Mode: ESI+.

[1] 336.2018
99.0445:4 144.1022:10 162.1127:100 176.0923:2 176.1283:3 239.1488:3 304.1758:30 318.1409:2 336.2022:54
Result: Tentative composition C15H30NO7+. Eluted at 108 s.
Annotated peaks: m/z 336.2022 C15H30NO7+ (precursor) | m/z 304.1758 C14H26NO6+ (loss of CH4O) | m/z 162.1127 C7H16NO3+ | m/z 144.1022 C7H14NO2+

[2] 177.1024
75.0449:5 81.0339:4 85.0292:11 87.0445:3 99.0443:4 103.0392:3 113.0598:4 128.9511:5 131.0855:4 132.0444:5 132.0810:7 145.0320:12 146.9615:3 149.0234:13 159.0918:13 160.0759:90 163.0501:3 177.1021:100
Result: Likely formula C10H12N2O ([M+H]+, ion C10H13N2O+). Eluted at 124 s.
Annotated peaks: m/z 177.1021 C10H13N2O+ (precursor) | m/z 160.0759 C10H10NO+ (loss of NH3) | m/z 159.0918 C10H11N2+ (loss of H2O) | m/z 132.0810 C9H10N+ (loss of CH3NO) | m/z 132.0444 C8H6NO+ (loss of C2H7N) | m/z 81.0339 C5H5O+ (loss of C5H8N2)

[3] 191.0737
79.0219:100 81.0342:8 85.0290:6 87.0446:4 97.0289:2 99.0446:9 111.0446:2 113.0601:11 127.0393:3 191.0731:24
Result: The ion is best explained as C8H15O3S+. Eluted at 62 s.
Annotated peaks: m/z 191.0731 C8H15O3S+ (precursor) | m/z 113.0601 C6H9O2+ (loss of C2H6OS) | m/z 99.0446 C5H7O2+ (loss of C3H8OS) | m/z 87.0446 C4H7O2+ | m/z 85.0290 C4H5O2+ | m/z 81.0342 C5H5O+ | m/z 79.0219 C2H7OS+

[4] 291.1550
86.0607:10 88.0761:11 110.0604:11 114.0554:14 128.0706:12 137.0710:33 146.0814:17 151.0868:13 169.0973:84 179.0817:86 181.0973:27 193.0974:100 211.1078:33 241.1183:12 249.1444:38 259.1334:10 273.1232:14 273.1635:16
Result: Likely formula C12H22N2O6 ([M+H]+, ion C12H23N2O6+). Eluted at 72 s.
Annotated peaks: m/z 249.1444 C10H21N2O5+ (loss of C2H2O) | m/z 241.1183 C11H17N2O4+ (loss of CH6O2) | m/z 211.1078 C10H15N2O3+ (loss of C2H8O3) | m/z 193.0974 C10H13N2O2+ (loss of C2H10O4) | m/z 181.0973 C9H13N2O2+ | m/z 179.0817 C9H11N2O2+ | m/z 169.0973 C8H13N2O2+ | m/z 151.0868 C8H11N2O+ | m/z 146.0814 C6H12NO3+ | m/z 137.0710 C7H9N2O+ | m/z 128.0706 C6H10NO2+ | m/z 114.0554 C5H8NO2+ | m/z 110.0604 C6H8NO+ | m/z 88.0761 C4H10NO+ | m/z 86.0607 C4H8NO+

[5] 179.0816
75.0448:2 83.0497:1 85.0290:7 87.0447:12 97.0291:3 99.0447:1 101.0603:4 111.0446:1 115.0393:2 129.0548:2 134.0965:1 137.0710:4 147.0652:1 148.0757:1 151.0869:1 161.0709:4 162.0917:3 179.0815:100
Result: Ion formula C9H11N2O2+; adduct and structure open. Eluted at 60 s.
Annotated peaks: m/z 179.0815 C9H11N2O2+ (precursor) | m/z 161.0709 C9H9N2O+ (loss of H2O) | m/z 151.0869 C8H11N2O+ (loss of CO) | m/z 137.0710 C7H9N2O+ (loss of C2H2O) | m/z 111.0446 C6H7O2+ (loss of C3H4N2) | m/z 101.0603 C5H9O2+ (loss of C4H2N2) | m/z 99.0447 C5H7O2+ (loss of C4H4N2) | m/z 97.0291 C5H5O2+ (loss of C4H6N2) | m/z 87.0447 C4H7O2+ (loss of C5H4N2) | m/z 85.0290 C4H5O2+ (loss of C5H6N2) | m/z 83.0497 C5H7O+ (loss of C4H4N2O) | m/z 75.0448 C3H7O2+

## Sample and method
Source given for the study: environmental samples
Mass spectrometer: Q Exactive
Extract: solid-phase extraction, PPL cartridge
Material: seawater dissolved organic matter
Setting: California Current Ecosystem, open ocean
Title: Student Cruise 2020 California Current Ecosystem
